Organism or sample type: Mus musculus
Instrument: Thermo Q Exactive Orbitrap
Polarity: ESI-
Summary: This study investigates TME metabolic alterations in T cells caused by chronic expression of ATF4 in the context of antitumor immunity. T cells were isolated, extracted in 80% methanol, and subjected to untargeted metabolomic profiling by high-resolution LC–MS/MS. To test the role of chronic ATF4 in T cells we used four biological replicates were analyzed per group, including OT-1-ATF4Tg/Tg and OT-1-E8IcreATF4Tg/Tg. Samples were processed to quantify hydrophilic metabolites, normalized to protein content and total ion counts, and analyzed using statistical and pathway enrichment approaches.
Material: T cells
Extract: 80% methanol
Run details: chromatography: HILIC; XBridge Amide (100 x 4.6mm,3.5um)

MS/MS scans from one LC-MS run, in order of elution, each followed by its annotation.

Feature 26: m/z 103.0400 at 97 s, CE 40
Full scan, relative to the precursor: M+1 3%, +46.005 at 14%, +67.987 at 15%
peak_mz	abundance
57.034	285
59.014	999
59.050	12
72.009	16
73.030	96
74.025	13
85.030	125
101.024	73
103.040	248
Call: The ion is C4H7O3-. (p = 1.00).
Peak assignments: 57.034 C3H5O- (loss of CH2O2); 59.014 C2H3O2- (loss of C2H4O); 73.030 C3H5O2- (loss of CH2O); 85.030 C4H5O2- (loss of H2O); 103.040 C4H7O3- (precursor)

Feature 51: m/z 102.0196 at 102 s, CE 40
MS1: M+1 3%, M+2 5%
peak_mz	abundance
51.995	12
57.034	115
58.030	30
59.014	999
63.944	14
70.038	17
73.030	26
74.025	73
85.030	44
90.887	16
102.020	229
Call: C3H4NO3-; most likely C3H5NO3 as [M-H]-. No structure assigned. (p = 0.99).
Chance of each structure for C3H5NO3 [M-H]-: 0.15 N-formyl-N-hydroxyacetamide, CC(=O)N(O)C=O; 0.09 N-formylglycine, O=CNCC(=O)O; 0.03 3-hydroxy-2-oxopropanamide, NC(=O)C(=O)CO (in silico); 0.73 not listed
Peak assignments: 59.014 C2H3O2- (loss of HNCO); 74.025 C2H4NO2- (loss of CO); 102.020 C3H4NO3- (precursor)

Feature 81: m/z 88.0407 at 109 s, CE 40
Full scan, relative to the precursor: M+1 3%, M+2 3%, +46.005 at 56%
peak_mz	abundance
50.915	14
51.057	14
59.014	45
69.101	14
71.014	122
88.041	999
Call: C3H6NO2-; most likely C3H7NO2 as [M-H]-. No structure assigned. (p = 0.93).
Chance of each structure for C3H7NO2 [M-H]-: 0.17 beta-Alanine, NCCC(=O)O; 0.17 Alanine, CC(N)C(=O)O; 0.04 Lactamide, CC(O)C(N)=O; 0.62 not listed
Peak assignments: 59.014 C2H3O2- (loss of CH3N); 71.014 C3H3O2- (loss of NH3); 88.041 C3H6NO2- (precursor)

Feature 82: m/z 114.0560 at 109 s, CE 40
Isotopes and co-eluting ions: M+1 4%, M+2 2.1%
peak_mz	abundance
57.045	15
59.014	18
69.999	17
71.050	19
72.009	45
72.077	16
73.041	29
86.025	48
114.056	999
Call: C5H8NO2-; most likely C5H9NO2 as [M-H]-. No structure assigned. (p = 0.96).
Chance of each structure for C5H9NO2 [M-H]-: 0.18 Proline, O=C(O)C1CCCN1; 0.09 3-ethylaziridine-2-carboxylic acid, CCC1NC1C(=O)O; 0.03 N-Allylglycine, C=CCNCC(=O)O; 0.70 not listed
Peak assignments: 59.014 C2H3O2- (loss of C3H5N); 71.050 C4H7O- (loss of HNCO); 72.009 C2H2NO2- (loss of C3H6); 86.025 C3H4NO2- (loss of C2H4); 114.056 C5H8NO2- (precursor)

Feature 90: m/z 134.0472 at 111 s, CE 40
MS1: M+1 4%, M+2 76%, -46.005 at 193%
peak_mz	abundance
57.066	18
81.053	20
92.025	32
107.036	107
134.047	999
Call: The ion is C5H4N5-. (p = 1.00).
Peak assignments: 92.025 C4H2N3- (loss of CH2N2); 107.036 C4H3N4- (loss of HCN); 134.047 C5H4N5- (precursor)

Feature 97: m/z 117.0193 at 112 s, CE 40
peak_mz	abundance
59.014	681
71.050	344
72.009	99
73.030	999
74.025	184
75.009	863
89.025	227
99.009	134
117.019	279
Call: The ion is C4H5O4-. (p = 1.00).
Peak assignments: 59.014 C2H3O2- (loss of C2H2O2); 73.030 C3H5O2- (loss of CO2); 75.009 C2H3O3- (loss of C2H2O); 89.025 C3H5O3- (loss of CO); 99.009 C4H3O3- (loss of H2O); 117.019 C4H5O4- (precursor)

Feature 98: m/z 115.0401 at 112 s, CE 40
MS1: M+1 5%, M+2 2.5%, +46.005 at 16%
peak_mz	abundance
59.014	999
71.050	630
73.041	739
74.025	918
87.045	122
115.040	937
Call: The ion is C5H7O3-. (p = 0.99).
Peak assignments: 59.014 C2H3O2- (loss of C3H4O); 71.050 C4H7O- (loss of CO2); 87.045 C4H7O2- (loss of CO); 115.040 C5H7O3- (precursor)

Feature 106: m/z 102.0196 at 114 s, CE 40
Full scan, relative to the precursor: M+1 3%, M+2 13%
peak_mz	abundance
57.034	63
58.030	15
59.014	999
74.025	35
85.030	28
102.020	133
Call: C3H4NO3-; most likely C3H5NO3 as [M-H]-. No structure assigned. (p = 0.99).
Chance of each structure for C3H5NO3 [M-H]-: 0.15 N-formyl-N-hydroxyacetamide, CC(=O)N(O)C=O; 0.09 N-formylglycine, O=CNCC(=O)O; 0.03 3-hydroxy-2-oxopropanamide, NC(=O)C(=O)CO (in silico); 0.73 not listed
Peak assignments: 59.014 C2H3O2- (loss of HNCO); 102.020 C3H4NO3- (precursor)

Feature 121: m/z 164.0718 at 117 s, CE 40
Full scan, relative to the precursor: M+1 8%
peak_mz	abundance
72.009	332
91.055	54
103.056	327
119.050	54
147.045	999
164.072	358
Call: [M-H]- of C9H11NO2: Phenylalanine, NC(Cc1ccccc1)C(=O)O, or an isomer much like it. (p = 0.95).
Chance of each structure for C9H11NO2 [M-H]-: 0.48 Phenylalanine, NC(Cc1ccccc1)C(=O)O; 0.52 not listed
Peak assignments: 72.009 C2H2NO2- (loss of C7H8); 91.055 C7H7- (loss of C2H3NO2); 103.056 C8H7- (loss of CH3NO2); 119.050 C8H7O- (loss of CH3NO); 147.045 C9H7O2- (loss of NH3); 164.072 C9H10NO2- (precursor)

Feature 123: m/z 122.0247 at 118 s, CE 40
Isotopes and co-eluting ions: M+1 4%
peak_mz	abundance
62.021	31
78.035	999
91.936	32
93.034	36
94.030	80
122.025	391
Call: C6H4NO2-; most likely C6H5NO2 as [M-H]-. No structure assigned. (p = 0.99).
Chance of each structure for C6H5NO2 [M-H]-: 0.18 nicotinic acid, O=C(O)c1cccnc1; 0.06 Isonicotinic acid, O=C(O)c1ccncc1; 0.04 3,4-didehydro-1,2-dihydropyridine-6-carboxylic acid, O=C(O)C1=CC#CCN1; 0.72 not listed
Peak assignments: 78.035 C5H4N- (loss of CO2); 94.030 C5H4NO- (loss of CO); 122.025 C6H4NO2- (precursor)

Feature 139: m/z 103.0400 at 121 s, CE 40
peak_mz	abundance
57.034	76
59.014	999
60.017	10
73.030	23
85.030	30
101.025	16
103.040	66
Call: The ion is C4H7O3-. (p = 1.00).
Peak assignments: 57.034 C3H5O- (loss of CH2O2); 59.014 C2H3O2- (loss of C2H4O); 103.040 C4H7O3- (precursor)

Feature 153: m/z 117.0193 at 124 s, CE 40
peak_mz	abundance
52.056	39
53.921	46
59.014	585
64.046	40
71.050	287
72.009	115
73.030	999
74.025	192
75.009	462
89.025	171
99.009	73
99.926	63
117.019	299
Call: The ion is C4H5O4-. (p = 1.00).
Peak assignments: 59.014 C2H3O2- (loss of C2H2O2); 73.030 C3H5O2- (loss of CO2); 75.009 C2H3O3- (loss of C2H2O); 89.025 C3H5O3- (loss of CO); 99.009 C4H3O3- (loss of H2O); 117.019 C4H5O4- (precursor)

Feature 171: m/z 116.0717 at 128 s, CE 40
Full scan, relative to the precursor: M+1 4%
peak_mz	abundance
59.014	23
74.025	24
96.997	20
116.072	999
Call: The ion is C5H10NO2-. (p = 1.00).
Peak assignments: 59.014 C2H3O2- (loss of C3H7N); 74.025 C2H4NO2- (loss of C3H6); 116.072 C5H10NO2- (precursor)

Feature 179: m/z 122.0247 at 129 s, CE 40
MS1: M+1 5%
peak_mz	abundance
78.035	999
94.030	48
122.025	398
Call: C6H4NO2-; most likely C6H5NO2 as [M-H]-. No structure assigned. (p = 0.99).
Chance of each structure for C6H5NO2 [M-H]-: 0.18 nicotinic acid, O=C(O)c1cccnc1; 0.10 Isonicotinic acid, O=C(O)c1ccncc1; 0.72 not listed
Peak assignments: 78.035 C5H4N- (loss of CO2); 94.030 C5H4NO- (loss of CO); 122.025 C6H4NO2- (precursor)

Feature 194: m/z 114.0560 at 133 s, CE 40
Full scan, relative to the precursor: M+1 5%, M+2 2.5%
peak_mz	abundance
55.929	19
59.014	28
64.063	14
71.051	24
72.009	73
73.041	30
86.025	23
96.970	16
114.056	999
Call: C5H8NO2-; most likely C5H9NO2 as [M-H]-. No structure assigned. (p = 0.97).
Chance of each structure for C5H9NO2 [M-H]-: 0.18 Proline, O=C(O)C1CCCN1; 0.09 3-ethylaziridine-2-carboxylic acid, CCC1NC1C(=O)O; 0.03 N-Allylglycine, C=CCNCC(=O)O; 0.70 not listed
Peak assignments: 59.014 C2H3O2- (loss of C3H5N); 71.051 C4H7O- (loss of HNCO); 72.009 C2H2NO2- (loss of C3H6); 86.025 C3H4NO2- (loss of C2H4); 114.056 C5H8NO2- (precursor)

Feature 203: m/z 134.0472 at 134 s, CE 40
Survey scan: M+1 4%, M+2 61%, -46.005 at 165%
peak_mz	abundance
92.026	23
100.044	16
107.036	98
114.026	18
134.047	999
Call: The ion is C5H4N5-. (p = 1.00).
Peak assignments: 92.026 C4H2N3- (loss of CH2N2); 107.036 C4H3N4- (loss of HCN); 134.047 C5H4N5- (precursor)

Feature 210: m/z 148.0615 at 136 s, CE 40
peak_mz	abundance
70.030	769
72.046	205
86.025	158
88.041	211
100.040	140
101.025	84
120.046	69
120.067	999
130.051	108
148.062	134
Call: The ion is C5H10NO4-. (p = 1.00).
Peak assignments: 70.030 C3H4NO- (loss of C2H6O3); 72.046 C3H6NO- (loss of C2H4O3); 86.025 C3H4NO2- (loss of C2H6O2); 88.041 C3H6NO2- (loss of C2H4O2); 100.040 C4H6NO2- (loss of CH4O2); 101.025 C4H5O3- (loss of CH5NO); 120.067 C4H10NO3- (loss of CO); 130.051 C5H8NO3- (loss of H2O); 148.062 C5H10NO4- (precursor)

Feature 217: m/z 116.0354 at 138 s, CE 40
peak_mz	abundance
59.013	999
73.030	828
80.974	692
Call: The ion is C4H6NO3-. (p = 0.94).
Chance of each structure for C4H7NO3 [M-H]-: 0.14 3-hydroxyoxetane-3-carboxamide, NC(=O)C1(O)COC1; 0.86 not listed
Peak assignments: 59.013 C2H3O2- (loss of C2H3NO); 73.030 C3H5O2- (loss of HNCO)

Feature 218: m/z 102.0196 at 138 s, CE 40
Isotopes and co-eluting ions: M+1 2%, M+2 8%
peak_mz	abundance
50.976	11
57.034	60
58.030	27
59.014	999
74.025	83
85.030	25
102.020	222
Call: C3H4NO3-; most likely C3H5NO3 as [M-H]-. No structure assigned. (p = 0.99).
Chance of each structure for C3H5NO3 [M-H]-: 0.15 N-formyl-N-hydroxyacetamide, CC(=O)N(O)C=O; 0.09 N-formylglycine, O=CNCC(=O)O; 0.03 3-hydroxy-2-oxopropanamide, NC(=O)C(=O)CO (in silico); 0.73 not listed
Peak assignments: 59.014 C2H3O2- (loss of HNCO); 74.025 C2H4NO2- (loss of CO); 102.020 C3H4NO3- (precursor)

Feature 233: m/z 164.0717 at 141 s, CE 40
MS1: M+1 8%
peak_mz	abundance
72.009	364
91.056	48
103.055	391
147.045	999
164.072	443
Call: [M-H]- of C9H11NO2: Phenylalanine, NC(Cc1ccccc1)C(=O)O, or an isomer much like it. (p = 0.95).
Chance of each structure for C9H11NO2 [M-H]-: 0.48 Phenylalanine, NC(Cc1ccccc1)C(=O)O; 0.52 not listed
Peak assignments: 72.009 C2H2NO2- (loss of C7H8); 91.056 C7H7- (loss of C2H3NO2); 103.055 C8H7- (loss of CH3NO2); 147.045 C9H7O2- (loss of NH3); 164.072 C9H10NO2- (precursor)
